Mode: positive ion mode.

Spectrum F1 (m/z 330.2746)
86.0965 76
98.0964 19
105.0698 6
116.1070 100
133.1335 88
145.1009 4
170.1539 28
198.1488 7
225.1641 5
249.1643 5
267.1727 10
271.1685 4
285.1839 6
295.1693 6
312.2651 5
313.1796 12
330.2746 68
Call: Ion C17H36N3O3+, likely [M+H]+ of C17H35N3O3; structure open. Class: Carboxylic acids and derivatives. Estimated probability 0.96. RT = 2.8 min.
Peaks: 86.0965: C5H12N+ | 98.0964: C6H12N+ | 105.0698: C8H9+ | 116.1070: C6H14NO+ | 133.1335: C6H17N2O+ | 145.1009: C11H13+ | 170.1539: C10H20NO+ | 198.1488: C11H20NO2+ | 312.2651: C17H34N3O2+ (H2O lost) | 330.2746: C17H36N3O3+ (precursor)

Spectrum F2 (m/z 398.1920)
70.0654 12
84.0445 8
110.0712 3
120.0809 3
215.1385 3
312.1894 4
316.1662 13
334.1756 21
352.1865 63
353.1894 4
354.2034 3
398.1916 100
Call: Ion formula probably C18H28N3O7+. Estimated probability 0.64. RT = 2.2 min.
Peaks: 70.0654: C4H8N+ | 84.0445: C4H6NO+ | 110.0712: C5H8N3+ | 120.0809: C8H10N+ | 215.1385: C10H19N2O3+ | 316.1662: C17H22N3O3+ (CH6O4 lost) | 334.1756: C17H24N3O4+ (CH2O2 + H2O lost) | 352.1865: C17H26N3O5+ (CH2O2 lost) | 354.2034: C17H28N3O5+ (CO2 lost) | 398.1916: C18H28N3O7+ (precursor)

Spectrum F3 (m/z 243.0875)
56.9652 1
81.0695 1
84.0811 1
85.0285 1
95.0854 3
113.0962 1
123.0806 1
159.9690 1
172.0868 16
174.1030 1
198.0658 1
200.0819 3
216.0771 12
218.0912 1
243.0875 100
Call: lumichrome, Cc1cc2nc3[nH]c(=O)[nH]c(=O)c3nc2cc1C; C12H10N4O2, [M+H]+. No standard was run. Class: Pteridines and derivatives. Estimated probability 0.92. RT = 3.2 min.
Peaks: 85.0285: C4H5O2+ | 172.0868: C10H10N3+ (C2HNO2 lost) | 198.0658: C11H8N3O+ (CH3NO lost) | 200.0819: C11H10N3O+ (HNCO lost) | 216.0771: C11H10N3O2+ (HCN lost) | 243.0875: C12H11N4O2+ (precursor)
Structure candidates for C12H10N4O2 [M+H]+, most likely first: lumichrome, Cc1cc2nc3[nH]c(=O)[nH]c(=O)c3nc2cc1C, p=92% | something else, p=8%

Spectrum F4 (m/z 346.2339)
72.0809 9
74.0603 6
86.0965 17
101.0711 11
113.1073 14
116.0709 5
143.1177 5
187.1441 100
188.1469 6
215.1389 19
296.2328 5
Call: Ion C16H32N3O5+, likely [M+H]+ of C16H31N3O5; structure open. Class: Polypeptides. Estimated probability 0.98. RT = 2.6 min.
Peaks: 72.0809: C4H10N+ | 74.0603: C3H8NO+ | 86.0965: C5H12N+ | 101.0711: C4H9N2O+ | 113.1073: C6H13N2+ | 116.0709: C5H10NO2+ | 143.1177: C7H15N2O+ | 187.1441: C9H19N2O2+ | 215.1389: C10H19N2O3+

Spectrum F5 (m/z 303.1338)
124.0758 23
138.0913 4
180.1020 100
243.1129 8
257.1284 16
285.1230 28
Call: Ion formula C16H19N2O4+; adduct and structure open. Estimated probability 0.99. RT = 3.6 min.
Peaks: 124.0758: C7H10NO+ | 138.0913: C8H12NO+ | 180.1020: C10H14NO2+ | 243.1129: C14H15N2O2+ (C2H4O2 lost) | 257.1284: C15H17N2O2+ (CH2O2 lost) | 285.1230: C16H17N2O3+ (H2O lost)

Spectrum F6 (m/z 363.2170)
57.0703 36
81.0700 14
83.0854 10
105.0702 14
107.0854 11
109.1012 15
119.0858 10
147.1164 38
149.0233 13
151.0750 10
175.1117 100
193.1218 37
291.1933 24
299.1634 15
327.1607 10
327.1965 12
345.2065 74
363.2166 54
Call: Ion formula probably C21H31O5+. Estimated probability 0.89. RT = 3.7 min.
Peaks: 57.0703: C4H9+ | 81.0700: C6H9+ | 83.0854: C6H11+ | 105.0702: C8H9+ | 107.0854: C8H11+ | 109.1012: C8H13+ | 119.0858: C9H11+ | 147.1164: C11H15+ | 149.0233: C8H5O3+ | 151.0750: C9H11O2+ | 175.1117: C12H15O+ | 193.1218: C12H17O2+ | 299.1634: C19H23O3+ (C2H8O2 lost) | 327.1965: C21H27O3+ (2 H2O lost) | 345.2065: C21H29O4+ (H2O lost) | 363.2166: C21H31O5+ (precursor)

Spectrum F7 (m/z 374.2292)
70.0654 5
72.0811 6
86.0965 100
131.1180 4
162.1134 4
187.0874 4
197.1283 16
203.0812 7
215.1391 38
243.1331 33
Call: Ion C17H32N3O6+, likely [M+H]+ of C17H31N3O6; structure open. Estimated probability 0.93. RT = 2.7 min.
Peaks: 70.0654: C4H8N+ | 72.0811: C4H10N+ | 86.0965: C5H12N+ | 131.1180: C6H15N2O+ | 162.1134: C7H16NO3+ | 187.0874: C11H11N2O+ | 197.1283: C10H17N2O2+ | 203.0812: C11H11N2O2+ | 215.1391: C10H19N2O3+ | 243.1331: C11H19N2O4+

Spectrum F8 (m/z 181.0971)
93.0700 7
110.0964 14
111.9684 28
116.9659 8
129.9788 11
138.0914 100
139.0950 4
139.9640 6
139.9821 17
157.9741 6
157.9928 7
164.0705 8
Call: Ion formula C9H13N2O2+; adduct and structure open. Estimated probability 0.98. RT = 0.6 min.
Peaks: 93.0700: C7H9+ (C2H4N2O2 lost) | 110.0964: C7H12N+ (C2HNO2 lost) | 138.0914: C8H12NO+ (HNCO lost) | 164.0705: C9H10NO2+ (NH3 lost)

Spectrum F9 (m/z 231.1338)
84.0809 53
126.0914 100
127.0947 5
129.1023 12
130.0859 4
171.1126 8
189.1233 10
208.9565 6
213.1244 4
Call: Ion formula C10H19N2O4+; adduct and structure open. Class: Carboxylic acids and derivatives. Estimated probability 1.00. RT = 0.5 min.
Peaks: 84.0809: C5H10N+ | 126.0914: C7H12NO+ | 129.1023: C6H13N2O+ | 130.0859: C6H12NO2+ | 171.1126: C8H15N2O2+ (C2H4O2 lost) | 189.1233: C8H17N2O3+ (C2H2O lost)

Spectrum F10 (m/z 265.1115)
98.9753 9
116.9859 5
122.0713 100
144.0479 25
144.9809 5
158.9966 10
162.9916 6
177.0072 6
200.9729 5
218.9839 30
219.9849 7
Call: Ion formula C12H17N4OS+; adduct and structure open. Class: Diazines. Estimated probability 1.00. RT = 0.3 min.
Peaks: 122.0713: C6H8N3+ | 144.0479: C6H10NOS+

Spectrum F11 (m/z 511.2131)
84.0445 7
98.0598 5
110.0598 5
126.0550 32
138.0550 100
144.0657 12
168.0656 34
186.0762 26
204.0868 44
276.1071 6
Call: Ion formula C20H35N2O13+; adduct and structure open. Class: Organooxygen compounds. Estimated probability 1.00. RT = 0.4 min.
Peaks: 84.0445: C4H6NO+ | 98.0598: C5H8NO+ | 110.0598: C6H8NO+ | 126.0550: C6H8NO2+ | 138.0550: C7H8NO2+ | 144.0657: C6H10NO3+ | 168.0656: C8H10NO3+ | 186.0762: C8H12NO4+ | 204.0868: C8H14NO5+ | 276.1071: C11H18NO7+

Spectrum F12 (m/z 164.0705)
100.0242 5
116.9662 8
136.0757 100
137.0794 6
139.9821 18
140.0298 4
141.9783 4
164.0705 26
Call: Ion formula C9H10NO2+; adduct and structure open. Another ion of the same compound would help confirm this. Estimated probability 0.97. RT = 3.1 min.
Peaks: 136.0757: C8H10NO+ (CO lost) | 164.0705: C9H10NO2+ (precursor)

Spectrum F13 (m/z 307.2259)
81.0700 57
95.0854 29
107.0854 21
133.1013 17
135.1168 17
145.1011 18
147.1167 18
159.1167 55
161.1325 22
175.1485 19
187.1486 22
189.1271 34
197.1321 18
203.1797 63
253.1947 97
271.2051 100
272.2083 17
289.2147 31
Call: Ion C19H31O3+, likely [M+H]+ of C19H30O3; structure open. Class: Steroids and steroid derivatives. Estimated probability 0.93. RT = 2.9 min.
Peaks: 81.0700: C6H9+ | 95.0854: C7H11+ | 107.0854: C8H11+ | 133.1013: C10H13+ | 135.1168: C10H15+ | 145.1011: C11H13+ | 147.1167: C11H15+ | 159.1167: C12H15+ | 161.1325: C12H17+ | 175.1485: C13H19+ | 187.1486: C14H19+ | 189.1271: C13H17O+ | 203.1797: C15H23+ | 253.1947: C19H25+ (3 H2O lost) | 271.2051: C19H27O+ (2 H2O lost)
Structure candidates for C19H30O3 [M+H]+, most likely first: CC12CC(O)C3C(CCC4CC(O)CCC43C)C1CCC2=O, p=12% | Androstenetriol, CC12CCC(O)CC1=CCC1C2CCC2(C)C(O)C(O)CC12, p=12% | 3beta,7alpha-dihydroxy-5alpha-androstan-17-one, CC12CCC3C(C(O)CC4CC(O)CCC43C)C1CCC2=O, p=7% | CC12CCC(O)CC1=CCC1C2CCC2(C)C(O)CC(O)C12, p=5% | CC12CCC3C(CC(O)C4CC(O)CCC43C)C1CCC2=O, p=4% | something else, p=60%

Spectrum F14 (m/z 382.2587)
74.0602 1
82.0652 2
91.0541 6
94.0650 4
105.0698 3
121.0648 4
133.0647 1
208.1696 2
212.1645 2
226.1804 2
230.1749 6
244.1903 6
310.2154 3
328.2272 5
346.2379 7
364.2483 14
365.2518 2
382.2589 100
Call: Ion C21H36NO5+, likely [M+H]+ of C21H35NO5; structure open. Estimated probability 0.98. RT = 2.7 min.
Peaks: 74.0602: C3H8NO+ | 82.0652: C5H8N+ | 91.0541: C7H7+ | 94.0650: C6H8N+ | 105.0698: C8H9+ | 121.0648: C8H9O+ | 133.0647: C9H9O+ | 208.1696: C13H22NO+ | 212.1645: C12H22NO2+ | 226.1804: C13H24NO2+ | 230.1749: C12H24NO3+ | 244.1903: C13H26NO3+ | 310.2154: C21H28NO+ (H8O4 lost) | 328.2272: C21H30NO2+ (3 H2O lost) | 346.2379: C21H32NO3+ (2 H2O lost) | 364.2483: C21H34NO4+ (H2O lost) | 382.2589: C21H36NO5+ (precursor)

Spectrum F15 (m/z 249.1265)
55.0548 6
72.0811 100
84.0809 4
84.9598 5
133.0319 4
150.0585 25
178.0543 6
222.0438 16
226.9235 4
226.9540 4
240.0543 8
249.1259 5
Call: Level 3: C10H20N2O3S | [M+H]+ | CSCCC(NC(=O)C(N)C(C)C)C(=O)O or isomer. (Organic acids and derivatives > Carboxylic acids and derivatives). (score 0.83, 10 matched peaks). RT = 0.5 min.
Peaks: 55.0548: C4H7+ | 72.0811: C4H10N+ | 84.0809: C5H10N+ | 133.0319: C5H9O2S+ | 150.0585: C5H12NO2S+ (C5H9NO lost) | 249.1259: C10H21N2O3S+ (precursor)

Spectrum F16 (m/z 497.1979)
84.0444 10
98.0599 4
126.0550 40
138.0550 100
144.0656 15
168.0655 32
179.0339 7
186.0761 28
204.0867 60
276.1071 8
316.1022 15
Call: Level 2: (NAG)(NAM)-None | C19H32N2O13 | [M+H]+ | CC(=O)NC1C(OC2C(CO)OC(O)C(NC(C)=O)C2OC(C)C(=O)O)OC(CO)C(O)C1O. (Organic oxygen compounds / Organooxygen compounds). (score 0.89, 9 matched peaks). RT = 0.4 min.
Peaks: 84.0444: C4H6NO+ | 98.0599: C5H8NO+ | 126.0550: C6H8NO2+ | 138.0550: C7H8NO2+ | 144.0656: C6H10NO3+ | 168.0655: C8H10NO3+ | 186.0761: C8H12NO4+ | 204.0867: C8H14NO5+ HexNAc oxonium | 276.1071: C11H18NO7+ (*C1C(CO)OC(O)C(NC(C)=O)C1OC(C)C(=O)O)

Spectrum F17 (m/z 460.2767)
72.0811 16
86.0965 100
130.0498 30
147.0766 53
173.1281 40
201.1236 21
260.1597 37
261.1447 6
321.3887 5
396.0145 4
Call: Ion C20H38N5O7+, likely [M+H]+ of C20H37N5O7; structure open. Estimated probability 0.98. RT = 2.3 min.
Peaks: 72.0811: C4H10N+ | 86.0965: C5H12N+ | 130.0498: C5H8NO3+ | 147.0766: C5H11N2O3+ | 173.1281: C8H17N2O2+ | 201.1236: C9H17N2O3+ | 260.1597: C11H22N3O4+ | 261.1447: C11H21N2O5+

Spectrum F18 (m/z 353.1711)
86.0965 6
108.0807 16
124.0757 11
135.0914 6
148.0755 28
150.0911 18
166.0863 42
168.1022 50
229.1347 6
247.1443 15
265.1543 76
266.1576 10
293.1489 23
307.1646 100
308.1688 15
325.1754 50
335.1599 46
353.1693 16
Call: C17H25N2O6+ fits the precursor and fragments; [M+H]+ of C17H24N2O6. Structure not assigned. RT = 2.7 min.
Peaks: 86.0965: C5H12N+ | 108.0807: C7H10N+ | 124.0757: C7H10NO+ | 135.0914: C8H11N2+ | 148.0755: C9H10NO+ | 150.0911: C9H12NO+ | 166.0863: C9H12NO2+ | 168.1022: C9H14NO2+ | 247.1443: C14H19N2O2+ | 265.1543: C14H21N2O3+ (C3H4O3 lost) | 293.1489: C15H21N2O4+ (C2H4O2 lost) | 307.1646: C16H23N2O4+ (CH2O2 lost) | 325.1754: C16H25N2O5+ (CO lost) | 335.1599: C17H23N2O5+ (H2O lost) | 353.1693: C17H25N2O6+ (precursor)

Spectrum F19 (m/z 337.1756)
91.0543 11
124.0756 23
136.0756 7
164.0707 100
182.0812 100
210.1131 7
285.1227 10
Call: Ion formula C17H25N2O5+; adduct and structure open. Another ion of the same compound would help confirm this. Estimated probability 0.92. RT = 3.4 min.
Peaks: 91.0543: C7H7+ | 124.0756: C7H10NO+ | 136.0756: C8H10NO+ | 164.0707: C9H10NO2+ | 182.0812: C9H12NO3+ | 210.1131: C11H16NO3+ | 285.1227: C16H17N2O3+ (CH8O2 lost)

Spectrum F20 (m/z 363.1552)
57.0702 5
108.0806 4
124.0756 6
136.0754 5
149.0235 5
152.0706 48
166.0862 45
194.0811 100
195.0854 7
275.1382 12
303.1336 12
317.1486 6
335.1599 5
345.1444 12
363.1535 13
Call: Ion formula probably C18H23N2O6+. Estimated probability 0.50. RT = 2.9 min.
Peaks: 57.0702: C4H9+ | 108.0806: C7H10N+ | 124.0756: C7H10NO+ | 136.0754: C8H10NO+ | 149.0235: C8H5O3+ | 152.0706: C8H10NO2+ | 166.0862: C9H12NO2+ | 194.0811: C10H12NO3+ | 275.1382: C15H19N2O3+ (C3H4O3 lost) | 303.1336: C16H19N2O4+ (C2H4O2 lost) | 317.1486: C17H21N2O4+ (CH2O2 lost) | 335.1599: C17H23N2O5+ (CO lost) | 345.1444: C18H21N2O5+ (H2O lost) | 363.1535: C18H23N2O6+ (precursor)

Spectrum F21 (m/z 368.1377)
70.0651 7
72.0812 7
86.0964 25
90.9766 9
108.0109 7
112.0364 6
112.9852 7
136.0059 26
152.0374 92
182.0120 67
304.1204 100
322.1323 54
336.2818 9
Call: Ion C14H26NO8S+, likely [M+H]+ of C14H25NO8S; structure open. Estimated probability 0.94. RT = 2.1 min.
Peaks: 70.0651: C4H8N+ | 72.0812: C4H10N+ | 86.0964: C5H12N+ | 108.0109: C2H6NO2S+ | 136.0059: C3H6NO3S+ | 152.0374: C4H10NO3S+ | 182.0120: C4H8NO5S+ | 304.1204: C13H22NO5S+ (CH2O2 + H2O lost) | 322.1323: C13H24NO6S+ (CH2O2 lost)
Structure candidates for C14H25NO8S [M+H]+, most likely first: O=C(O)CCCCCCCC(=O)CC(NCCS(=O)(=O)O)C(=O)O (in silico), p=16% | something else, p=84%

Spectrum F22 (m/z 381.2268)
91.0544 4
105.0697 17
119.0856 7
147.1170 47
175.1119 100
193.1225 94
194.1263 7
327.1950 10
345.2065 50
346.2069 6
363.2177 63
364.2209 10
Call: Ion formula C21H33O6+; adduct and structure open. Estimated probability 0.99. RT = 3.7 min.
Peaks: 91.0544: C7H7+ | 105.0697: C8H9+ | 119.0856: C9H11+ | 147.1170: C11H15+ | 175.1119: C12H15O+ | 193.1225: C12H17O2+ | 327.1950: C21H27O3+ (3 H2O lost) | 345.2065: C21H29O4+ (2 H2O lost) | 363.2177: C21H31O5+ (H2O lost)

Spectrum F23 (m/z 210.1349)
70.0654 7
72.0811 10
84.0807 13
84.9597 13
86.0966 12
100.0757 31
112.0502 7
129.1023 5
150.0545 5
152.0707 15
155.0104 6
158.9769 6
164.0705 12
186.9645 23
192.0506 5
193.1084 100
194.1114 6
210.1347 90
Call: Ion C9H16N5O+, likely [M+H]+ of C9H15N5O; structure open. Estimated probability 0.92. RT = 0.4 min.
Peaks: 70.0654: C4H8N+ | 72.0811: C4H10N+ | 84.0807: C5H10N+ | 86.0966: C5H12N+ | 100.0757: C5H10NO+ | 112.0502: C4H6N3O+ (C5H10N2 lost) | 129.1023: C6H13N2O+ (C3H3N3 lost) | 193.1084: C9H13N4O+ (NH3 lost) | 210.1347: C9H16N5O+ (precursor)
Structure candidates for C9H15N5O [M+H]+, most likely first: minoxidil, N=c1nc(N2CCCCC2)cc(N)n1O, p=22% | something else, p=78%

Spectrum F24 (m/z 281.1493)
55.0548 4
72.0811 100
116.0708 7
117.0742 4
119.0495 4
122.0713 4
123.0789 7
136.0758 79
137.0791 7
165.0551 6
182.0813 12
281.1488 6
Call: Tentative: Val-Tyr (C14H20N2O4, [M+H]+), CC(C)C(N)C(=O)NC(Cc1ccc(O)cc1)C(=O)O, or a close isomer. Could also be Tyrosyl-Valine (CC(C)C(NC(=O)C(N)Cc1ccc(O)cc1)C(=O)O). Belongs to Carboxylic acids and derivatives. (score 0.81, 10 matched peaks). RT = 0.6 min.
Peaks: 55.0548: C4H7+ | 72.0811: C4H10N+ | 119.0495: C8H7O+ | 136.0758: C8H10NO+ | 165.0551: C9H9O3+ | 182.0813: C9H12NO3+ (C5H9NO lost) | 281.1488: C14H21N2O4+ (precursor)

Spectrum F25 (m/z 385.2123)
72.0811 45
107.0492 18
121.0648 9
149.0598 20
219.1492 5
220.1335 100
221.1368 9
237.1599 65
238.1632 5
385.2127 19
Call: Ion formula C22H29N2O4+; adduct and structure open. Estimated probability 0.98. RT = 3.4 min.
Peaks: 72.0811: C4H10N+ | 107.0492: C7H7O+ | 121.0648: C8H9O+ | 149.0598: C9H9O2+ | 219.1492: C13H19N2O+ | 220.1335: C13H18NO2+ | 237.1599: C13H21N2O2+ | 385.2127: C22H29N2O4+ (precursor)

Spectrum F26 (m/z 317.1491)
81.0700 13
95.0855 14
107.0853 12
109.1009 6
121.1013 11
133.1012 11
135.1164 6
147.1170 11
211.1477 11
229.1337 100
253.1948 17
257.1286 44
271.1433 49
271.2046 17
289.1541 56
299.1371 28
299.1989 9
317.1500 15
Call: Ion formula C17H21N2O4+; adduct and structure open. Estimated probability 0.99. RT = 3.8 min.
Peaks: 81.0700: C6H9+ | 95.0855: C7H11+ | 107.0853: C8H11+ | 109.1009: C8H13+ | 121.1013: C9H13+ | 133.1012: C10H13+ | 135.1164: C10H15+ | 147.1170: C11H15+ | 211.1477: C16H19+ | 229.1337: C14H17N2O+ (C3H4O3 lost) | 257.1286: C15H17N2O2+ (C2H4O2 lost) | 271.1433: C16H19N2O2+ (CH2O2 lost) | 289.1541: C16H21N2O3+ (CO lost) | 317.1500: C17H21N2O4+ (precursor)

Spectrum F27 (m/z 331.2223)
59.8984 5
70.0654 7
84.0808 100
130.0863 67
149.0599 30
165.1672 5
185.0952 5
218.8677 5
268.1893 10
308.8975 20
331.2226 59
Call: Ion C16H31N2O5+, likely [M+H]+ of C16H30N2O5; structure open. Class: Carboxylic acids and derivatives. Estimated probability 0.94. RT = 1.3 min.
Peaks: 70.0654: C4H8N+ | 84.0808: C5H10N+ | 130.0863: C6H12NO2+ | 149.0599: C9H9O2+ | 185.0952: C13H13O+ | 331.2226: C16H31N2O5+ (precursor)
Structure candidates for C16H30N2O5 [M+H]+, most likely first: NC(CCCCNC(=O)CCCCCCCCC(=O)O)C(=O)O (in silico), p=12% | NCCCCC(NC(=O)CCCCCCCCC(=O)O)C(=O)O (in silico), p=7% | something else, p=81%

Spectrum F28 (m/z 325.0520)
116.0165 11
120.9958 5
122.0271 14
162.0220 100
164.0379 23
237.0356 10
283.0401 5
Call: [M+H]+ of N,N'-Diacetyl-L-cystine (C10H16N2O6S2); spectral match. C(=O)(O)C(CSSCC(NC(C)=O)C(=O)O)NC(C)=O. Belongs to Organic acids and derivatives > Carboxylic acids and derivatives. RT = 0.6 min.
Peaks: 116.0165: C4H6NOS+ | 120.9958: C3H5O3S+ | 122.0271: C3H8NO2S+ | 162.0220: C5H8NO3S+ (*SCC(NC(C)=O)C(=O)O) | 164.0379: C5H10NO3S+ (*SCC(NC(C)=O)C(=O)O) | 237.0356: C7H13N2O3S2+ (C3H4O3 lost)

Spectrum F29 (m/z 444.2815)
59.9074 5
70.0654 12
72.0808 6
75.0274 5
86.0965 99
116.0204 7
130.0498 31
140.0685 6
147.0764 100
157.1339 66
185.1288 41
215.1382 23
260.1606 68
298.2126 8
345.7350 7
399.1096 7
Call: Ion C20H38N5O6+, likely [M+H]+ of C20H37N5O6; structure open. Estimated probability 0.98. RT = 2.2 min.
Peaks: 70.0654: C4H8N+ | 72.0808: C4H10N+ | 86.0965: C5H12N+ | 130.0498: C5H8NO3+ | 147.0764: C5H11N2O3+ | 157.1339: C8H17N2O+ | 185.1288: C9H17N2O2+ | 215.1382: C10H19N2O3+ | 260.1606: C11H22N3O4+ | 298.2126: C15H28N3O3+

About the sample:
Sample origin: Mus musculus
Instrument: Q Exactive
Preparation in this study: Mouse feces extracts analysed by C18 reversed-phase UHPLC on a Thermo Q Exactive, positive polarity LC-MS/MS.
Medium: low-fat diet
Material: feces
Genotype: Fpr1 knockout
Study: SEED - Fpr1
